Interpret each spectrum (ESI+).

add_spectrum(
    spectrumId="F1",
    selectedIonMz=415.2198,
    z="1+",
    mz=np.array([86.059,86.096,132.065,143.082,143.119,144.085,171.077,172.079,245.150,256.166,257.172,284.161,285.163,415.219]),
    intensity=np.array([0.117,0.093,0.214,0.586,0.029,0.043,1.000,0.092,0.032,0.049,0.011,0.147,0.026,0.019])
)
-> Ion C18H31N4O7+, likely [M+H]+ of C18H30N4O7; structure open. Class: Carboxylic acids and derivatives. Confidence 1.00. Observed at 1.2 min.
Peak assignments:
- 86.096 C5H12N+
- 132.065 C5H10NO3+
- 143.082 C6H11N2O2+
- 171.077 C7H11N2O3+
- 256.166 C12H22N3O3+ loss of C6H9NO4
- 284.161 C13H22N3O4+ loss of C5H9NO3
- 415.219 precursor
Candidates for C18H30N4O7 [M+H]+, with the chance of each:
- 7% CC(C)CC(NC(=O)CNC(=O)C1CC(O)CN1)C(=O)N1CC(O)CC1C(=O)O (in silico)
- 3% CC(=O)NC(C)C(=O)NCC(=O)NC(CC(C)C)C(=O)N1CC(O)CC1C(=O)O (in silico)
- 90% other

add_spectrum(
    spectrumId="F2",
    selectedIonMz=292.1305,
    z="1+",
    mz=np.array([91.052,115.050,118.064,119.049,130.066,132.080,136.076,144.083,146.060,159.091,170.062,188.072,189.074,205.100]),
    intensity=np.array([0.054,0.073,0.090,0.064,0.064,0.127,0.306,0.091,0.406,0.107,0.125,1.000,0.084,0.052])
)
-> Composition C14H18N3O4+; not identified further. Class: Carboxylic acids and derivatives. Confidence 0.99. Observed at 1.4 min.
Peak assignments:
- 115.050 C4H7N2O2+ loss of C10H11NO2
- 118.064 C8H8N+ loss of C6H10N2O4
- 119.049 C8H7O+ loss of C6H11N3O3
- 130.066 C9H8N+ loss of C5H10N2O4
- 132.080 C9H10N+ loss of C5H8N2O4
- 136.076 C8H10NO+ loss of C6H8N2O3
- 146.060 C9H8NO+ loss of C5H10N2O3
- 159.091 C10H11N2+ loss of C4H7NO4
- 188.072 C11H10NO2+ loss of C3H8N2O2
Candidates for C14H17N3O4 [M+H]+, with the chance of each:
- 30% NC(CO)C(=O)NC(Cc1c[nH]c2ccccc12)C(=O)O
- 3% Trp-Ser, NC(Cc1c[nH]c2ccccc12)C(=O)NC(CO)C(=O)O
- 67% other

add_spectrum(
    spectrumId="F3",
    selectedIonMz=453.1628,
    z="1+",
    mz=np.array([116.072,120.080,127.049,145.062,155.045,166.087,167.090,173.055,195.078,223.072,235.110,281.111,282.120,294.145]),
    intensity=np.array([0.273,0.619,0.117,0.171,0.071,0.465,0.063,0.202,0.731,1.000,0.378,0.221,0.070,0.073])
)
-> Ion C19H25N4O9+, likely [M+H]+ of C19H24N4O9; structure open. Confidence 0.96. Observed at 1.5 min.
Peak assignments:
- 116.072 C5H10NO2+
- 145.062 C5H9N2O3+
- 155.045 C6H7N2O3+
- 166.087 C9H12NO2+
- 173.055 C6H9N2O4+
- 195.078 C9H11N2O3+
- 223.072 C10H11N2O4+
- 235.110 C15H13N3+•
- 282.120 C10H20NO8+ loss of C9H5N3O
- 294.145 C14H20N3O4+ loss of C5H5NO5
Candidates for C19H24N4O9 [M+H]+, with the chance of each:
- 8% NC(CC(=O)O)C(=O)NCC(=O)NC(CC(=O)O)C(=O)NC(Cc1ccccc1)C(=O)O (in silico)
- 7% NCC(=O)NC(CC(=O)O)C(=O)NC(CC(=O)O)C(=O)NC(Cc1ccccc1)C(=O)O (in silico)
- 85% other

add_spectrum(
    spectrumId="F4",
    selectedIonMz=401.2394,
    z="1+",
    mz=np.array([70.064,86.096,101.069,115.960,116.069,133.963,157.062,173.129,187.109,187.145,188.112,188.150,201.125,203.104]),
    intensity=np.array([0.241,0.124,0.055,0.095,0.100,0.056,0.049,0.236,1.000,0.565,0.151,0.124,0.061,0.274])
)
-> Ion C18H33N4O6+, likely [M+H]+ of C18H32N4O6; structure open. Confidence 0.98. Observed at 1.5 min.
Peak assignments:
- 86.096 C5H12N+
- 157.062 C6H9N2O3+
- 173.129 C8H17N2O2+
- 187.109 C8H15N2O3+
- 187.145 C9H19N2O2+
- 201.125 C9H17N2O3+
- 203.104 C8H15N2O4+ loss of C10H18N2O2

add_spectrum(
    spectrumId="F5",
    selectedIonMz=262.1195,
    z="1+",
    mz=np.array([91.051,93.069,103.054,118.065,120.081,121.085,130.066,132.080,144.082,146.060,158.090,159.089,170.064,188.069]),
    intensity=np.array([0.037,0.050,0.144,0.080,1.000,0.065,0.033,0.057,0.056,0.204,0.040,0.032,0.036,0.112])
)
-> Ion C13H16N3O3+, likely [M+H]+ of C13H15N3O3; structure open. Class: Carboxylic acids and derivatives. Confidence 0.96. Observed at 1.5 min.
Peak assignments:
- 93.069 C7H9+ loss of C6H7N3O3
- 103.054 C8H7+ loss of C5H9N3O3
- 118.065 C8H8N+ loss of C5H8N2O3
- 120.081 C8H10N+ loss of C5H6N2O3
- 132.080 C9H10N+ loss of C4H6N2O3
- 146.060 C9H8NO+ loss of C4H8N2O2
Candidates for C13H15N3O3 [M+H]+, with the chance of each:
- 36% Glycyl-tryptophan, NCC(=O)NC(Cc1c[nH]c2ccccc12)C(=O)O
- 64% other

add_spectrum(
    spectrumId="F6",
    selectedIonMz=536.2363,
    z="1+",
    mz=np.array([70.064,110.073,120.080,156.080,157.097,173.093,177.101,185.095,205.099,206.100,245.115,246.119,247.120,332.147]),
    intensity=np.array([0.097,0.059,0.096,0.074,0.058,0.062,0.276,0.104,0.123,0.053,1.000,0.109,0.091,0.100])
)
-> Ion C24H34N5O9+, likely [M+H]+ of C24H33N5O9; structure open. Confidence 0.97. Observed at 2.4 min.
Peak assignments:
- 120.080 C8H10N+
- 156.080 C11H10N+
- 157.097 C7H13N2O2+
- 173.093 C7H13N2O3+
- 185.095 C11H11N3+•
- 245.115 C13H15N3O2+•
- 332.147 C13H22N3O7+
Candidates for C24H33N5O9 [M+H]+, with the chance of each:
- 22% NCC(=O)NC(Cc1ccccc1)C(=O)NC(CO)C(=O)N1CCCC1C(=O)NC(CCC(=O)O)C(=O)O (in silico)
- 78% other

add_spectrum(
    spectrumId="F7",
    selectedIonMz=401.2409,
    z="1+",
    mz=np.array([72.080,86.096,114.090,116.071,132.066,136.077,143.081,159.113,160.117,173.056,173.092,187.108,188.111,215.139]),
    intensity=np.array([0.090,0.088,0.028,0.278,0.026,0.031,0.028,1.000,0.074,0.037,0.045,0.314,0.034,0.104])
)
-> Ion C18H33N4O6+, likely [M+H]+ of C18H32N4O6; structure open. Confidence 0.95. Observed at 2.6 min.
Peak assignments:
- 72.080 C4H10N+
- 86.096 C5H12N+
- 116.071 C5H10NO2+
- 159.113 C7H15N2O2+
- 173.092 C7H13N2O3+
- 187.108 C8H15N2O3+
- 215.139 C10H19N2O3+ loss of C8H14N2O3

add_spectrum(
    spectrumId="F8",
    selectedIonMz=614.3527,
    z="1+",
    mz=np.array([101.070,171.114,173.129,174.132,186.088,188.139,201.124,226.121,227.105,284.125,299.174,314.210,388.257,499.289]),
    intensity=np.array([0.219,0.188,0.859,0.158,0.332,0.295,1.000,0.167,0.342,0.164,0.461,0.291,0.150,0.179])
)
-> Ion C27H48N7O9+, likely [M+H]+ of C27H47N7O9; structure open. Class: Carboxylic acids and derivatives. Confidence 0.98. Observed at 2.8 min.
Peak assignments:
- 101.070 C4H9N2O+
- 171.114 C8H15N2O2+
- 173.129 C8H17N2O2+
- 186.088 C7H12N3O3+
- 188.139 C8H18N3O2+
- 201.124 C9H17N2O3+

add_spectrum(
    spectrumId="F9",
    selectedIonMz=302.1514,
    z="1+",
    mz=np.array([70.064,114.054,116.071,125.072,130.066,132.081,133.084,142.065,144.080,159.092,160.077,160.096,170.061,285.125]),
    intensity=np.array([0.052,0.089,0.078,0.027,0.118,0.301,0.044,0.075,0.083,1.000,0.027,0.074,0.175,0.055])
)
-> Formula C16H19N3O3, ion [M+H]+. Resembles trp-pro (c12ccccc1[nH]cc2CC(N)C(=O)N1CCCC1C(=O)O) but not peak for peak; possibly an isomer. Compound class: Organic acids and derivatives > Carboxylic acids and derivatives. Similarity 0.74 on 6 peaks. Observed at 2.8 min.
Peak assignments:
- 132.081 C9H10N+ loss of C7H10N2O3
- 144.080 C10H10N+ loss of C6H10N2O3
- 159.092 C10H11N2+ loss of C6H9NO3
- 170.061 C11H8NO+ loss of C5H12N2O2
- 285.125 C16H17N2O3+ loss of NH3

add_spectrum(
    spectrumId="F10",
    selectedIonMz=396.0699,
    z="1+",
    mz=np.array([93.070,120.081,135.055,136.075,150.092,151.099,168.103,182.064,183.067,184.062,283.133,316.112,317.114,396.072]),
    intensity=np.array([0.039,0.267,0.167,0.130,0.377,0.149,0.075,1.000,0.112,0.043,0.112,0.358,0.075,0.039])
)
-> Ion C16H18N3O5S2+, likely [M+H]+ of C16H17N3O5S2; structure open. Confidence 0.97. Observed at 3.0 min.
Peak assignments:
- 120.081 C8H10N+
- 135.055 C7H7N2O+
- 136.075 C8H10NO+
- 150.092 C9H12NO+
- 151.099 C9H13NO+•
- 168.103 C9H14NO2+
- 182.064 C9H12NOS+
- 283.133 C16H17N3O2+•
- 316.112 C16H18N3O2S+ loss of SO3
- 396.072 precursor
Candidates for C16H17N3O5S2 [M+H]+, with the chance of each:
- 22% COc1c(C)cnc(CSc2nc3ccc(OS(=O)(=O)O)cc3[nH]2)c1C (in silico)
- 78% other

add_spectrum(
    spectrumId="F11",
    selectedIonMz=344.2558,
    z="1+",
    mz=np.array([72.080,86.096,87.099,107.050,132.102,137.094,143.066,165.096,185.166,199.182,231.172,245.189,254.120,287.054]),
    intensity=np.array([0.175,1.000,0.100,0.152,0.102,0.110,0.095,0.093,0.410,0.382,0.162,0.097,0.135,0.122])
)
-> Composition C17H34N3O4+; not identified further. Confidence 0.94. Observed at 3.2 min.
Peak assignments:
- 86.096 C5H12N+
- 107.050 C7H7O+
- 132.102 C6H14NO2+
- 137.094 C7H11N3+•
- 199.182 C11H23N2O+ loss of C6H11NO3
- 231.172 C11H23N2O3+ loss of C6H11NO
Candidates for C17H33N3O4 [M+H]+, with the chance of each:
- 15% Leu-Val-Ile, CCC(C)C(NC(=O)C(NC(=O)C(N)CC(C)C)C(C)C)C(=O)O
- 3% Ile-Val-Leu, CCC(C)C(N)C(=O)NC(C(=O)NC(CC(C)C)C(=O)O)C(C)C
- 3% CCCC(NC(=O)C(N)CC(C)C)C(=O)NC(C(=O)O)C(C)CC (in silico)
- 79% other

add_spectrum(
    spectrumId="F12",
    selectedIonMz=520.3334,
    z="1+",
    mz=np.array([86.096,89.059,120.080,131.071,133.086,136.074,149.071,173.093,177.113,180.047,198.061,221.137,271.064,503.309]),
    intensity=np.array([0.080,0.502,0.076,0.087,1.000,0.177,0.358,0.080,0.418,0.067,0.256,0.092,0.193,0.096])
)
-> Composition C22H50NO12+; not identified further. Class: Organooxygen compounds. Confidence 0.99. Observed at 3.2 min.
Peak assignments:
- 131.071 C6H11O3+
- 133.086 C6H13O3+
- 177.113 C8H17O4+
- 198.061 C5H12NO7+
- 503.309 C22H47O12+ loss of NH3

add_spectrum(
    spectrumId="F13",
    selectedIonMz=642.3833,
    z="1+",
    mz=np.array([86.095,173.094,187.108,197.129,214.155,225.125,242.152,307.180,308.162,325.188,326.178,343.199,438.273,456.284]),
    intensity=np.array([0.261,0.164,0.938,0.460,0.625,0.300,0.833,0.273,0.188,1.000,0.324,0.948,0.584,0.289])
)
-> Ion C29H52N7O9+, likely [M+H]+ of C29H51N7O9; structure open. Confidence 0.94. Observed at 3.3 min.
Peak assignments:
- 173.094 C10H11N3+•
- 187.108 C8H15N2O3+
- 197.129 C10H17N2O2+
- 214.155 C10H20N3O2+
- 225.125 C11H17N2O3+
- 307.180 C20H23N2O+
- 326.178 C9H24N7O6+
- 343.199 C15H27N4O5+

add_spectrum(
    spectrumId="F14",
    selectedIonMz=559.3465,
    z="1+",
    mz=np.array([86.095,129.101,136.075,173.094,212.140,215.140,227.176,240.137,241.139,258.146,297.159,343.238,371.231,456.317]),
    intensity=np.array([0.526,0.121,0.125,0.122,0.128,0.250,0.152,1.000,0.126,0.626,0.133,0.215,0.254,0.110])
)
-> Ion C25H47N6O8+, likely [M+H]+ of C25H46N6O8; structure open. Confidence 0.93. Observed at 3.3 min.
Peak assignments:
- 136.075 C8H10NO+
- 212.140 C10H18N3O2+
- 215.140 C10H19N2O3+
- 227.176 C12H23N2O2+
- 258.146 C11H20N3O4+
- 297.159 C18H21N2O2+
- 456.317 C22H42N5O5+ loss of C3H5NO3

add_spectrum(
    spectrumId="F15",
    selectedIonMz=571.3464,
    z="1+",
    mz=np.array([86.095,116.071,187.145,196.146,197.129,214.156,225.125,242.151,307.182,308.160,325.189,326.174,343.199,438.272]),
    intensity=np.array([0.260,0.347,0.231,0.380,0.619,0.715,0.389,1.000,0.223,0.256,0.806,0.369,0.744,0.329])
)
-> Ion C26H47N6O8+, likely [M+H]+ of C26H46N6O8; structure open. Confidence 0.98. Observed at 3.4 min.
Peak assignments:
- 116.071 C5H10NO2+
- 187.145 C9H19N2O2+
- 197.129 C10H17N2O2+
- 214.156 C10H20N3O2+
- 225.125 C11H17N2O3+
- 242.151 C11H20N3O3+
- 307.182 C20H23N2O+
- 308.160 C15H22N3O4+
- 326.174 C17H26O6+•
- 438.272 C21H36N5O5+ loss of C5H11NO3

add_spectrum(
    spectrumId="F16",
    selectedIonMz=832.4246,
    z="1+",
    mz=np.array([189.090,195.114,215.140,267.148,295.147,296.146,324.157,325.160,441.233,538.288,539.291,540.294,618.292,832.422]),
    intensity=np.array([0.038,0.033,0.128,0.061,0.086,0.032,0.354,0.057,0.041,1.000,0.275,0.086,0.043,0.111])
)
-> Ion C43H58N7O10+, likely [M+H]+ of C43H57N7O10; structure open. Class: Carboxylic acids and derivatives. Confidence 0.92. Observed at 3.6 min.
Peak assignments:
- 215.140 C10H19N2O3+
- 295.147 C23H19+
- 832.422 precursor
Candidates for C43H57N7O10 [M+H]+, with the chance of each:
- 18% CC(C)C(NC(=O)C1CCCN1C(=O)C(CCC(=O)O)NC(=O)C1CCCN1C(=O)C1CCCN1C(=O)C(Cc1ccccc1)NC(=O)C(N)Cc1ccccc1)C(=O)O (in silico)
- 82% other

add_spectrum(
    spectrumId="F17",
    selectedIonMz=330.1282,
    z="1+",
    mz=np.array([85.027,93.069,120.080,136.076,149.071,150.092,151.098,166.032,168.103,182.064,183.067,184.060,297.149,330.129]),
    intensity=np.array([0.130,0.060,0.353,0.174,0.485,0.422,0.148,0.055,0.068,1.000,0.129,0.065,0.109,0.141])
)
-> Level 2: Ufiprazole | C17H19N3O2S | [M+H]+ | O(C)c1c(C)cnc(CSc2nc3cc(OC)ccc3[nH]2)c1C. Observed at 3.7 min.
Peak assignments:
- 120.080 C8H10N+
- 136.076 C8H10NO+ (piece *c1ncc(C)c(OC)c1C)
- 149.071 C8H9N2O+ (piece *c1nc2cc(OC)ccc2[nH]1)
- 150.092 C9H12NO+ (piece *Cc1ncc(C)c(OC)c1C)
- 166.032 C8H8NOS+ loss of C9H12N2O
- 182.064 C9H12NOS+ (piece *SCc1ncc(C)c(OC)c1C)
- 297.149 C17H19N3O2+•
- 330.129 precursor

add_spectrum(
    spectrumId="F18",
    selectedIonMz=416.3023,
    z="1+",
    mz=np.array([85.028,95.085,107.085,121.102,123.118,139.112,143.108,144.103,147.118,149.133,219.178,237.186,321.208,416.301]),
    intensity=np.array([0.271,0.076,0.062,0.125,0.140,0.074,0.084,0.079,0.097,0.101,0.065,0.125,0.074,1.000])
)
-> acylcarnitine; CAR 15:1;O2; C22H41NO6; [M+H]+. Observed at 3.8 min.
Peak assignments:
- 85.028 C4H5O2+
- 95.085 C7H11+
- 107.085 C8H11+
- 121.102 C9H13+
- 139.112 C9H15O+
- 143.108 C8H15O2+
- 144.103 C7H14NO2+
- 147.118 C11H15+
- 149.133 C11H17+
- 237.186 C15H25O2+ loss of C7H17NO4
- 321.208 C19H29O4+ loss of C3H13NO2
- 416.301 precursor

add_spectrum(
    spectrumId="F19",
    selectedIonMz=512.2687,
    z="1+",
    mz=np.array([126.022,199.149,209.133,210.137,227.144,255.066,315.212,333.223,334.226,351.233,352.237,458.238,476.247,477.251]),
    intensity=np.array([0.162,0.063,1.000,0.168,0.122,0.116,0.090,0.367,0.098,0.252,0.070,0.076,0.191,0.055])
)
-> Ion C26H42NO7S+, likely [M+H]+ of C26H41NO7S; structure open. Class: Steroids and steroid derivatives. Confidence 0.77. Observed at 3.9 min.
Peak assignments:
- 126.022 C2H8NO3S+
- 199.149 C15H19+
- 209.133 C16H17+
- 227.144 C16H19O+
- 255.066 C15H11O4+
- 315.212 C24H27+ loss of C2H15NO7S
- 351.233 C24H31O2+ loss of C2H11NO5S
- 458.238 C26H36NO4S+ loss of 3 H2O
- 476.247 C26H38NO5S+ loss of 2 H2O
Candidates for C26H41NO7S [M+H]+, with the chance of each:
- 11% CC(CCC(=O)NCCS(=O)(=O)O)C1CCC2C3C(O)CC4=CC(=O)CCC4(C)C3CC(O)C12C (in silico)
- 89% other

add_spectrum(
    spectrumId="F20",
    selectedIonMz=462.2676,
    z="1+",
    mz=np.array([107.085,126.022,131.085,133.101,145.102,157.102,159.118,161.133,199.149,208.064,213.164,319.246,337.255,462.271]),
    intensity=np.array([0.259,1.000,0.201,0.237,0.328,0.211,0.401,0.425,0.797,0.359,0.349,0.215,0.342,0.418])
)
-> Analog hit: taurohyocholic acid | CC(CCC(=O)NCCS(=O)(=O)O)C1CCC2C3C(O)C(O)C4CC(O)CCC4(C)C3CCC12C | [M+H-2H2O]+ | delta -18.0106 | -H2O. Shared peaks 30, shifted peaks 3. Ion formula C26H40NO4S+. The formula is firmer than the structure. Observed at 4.0 min.
Peak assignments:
- 126.022 C2H8NO3S+
- 131.085 C10H11+
- 133.101 C10H13+
- 145.102 C11H13+
- 157.102 C12H13+
- 159.118 C12H15+
- 161.133 C12H17+
- 199.149 C15H19+
- 208.064 C7H14NO4S+
- 213.164 C16H21+
- 319.246 C21H35S+ loss of C5H5NO4
- 462.271 precursor

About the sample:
Sample origin: Acinonyx jubatus
Instrument: maXis
Study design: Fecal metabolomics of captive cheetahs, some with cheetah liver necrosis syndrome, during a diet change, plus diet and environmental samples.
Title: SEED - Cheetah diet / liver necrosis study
Keywords: cheetah, liver, diet, food, fecal
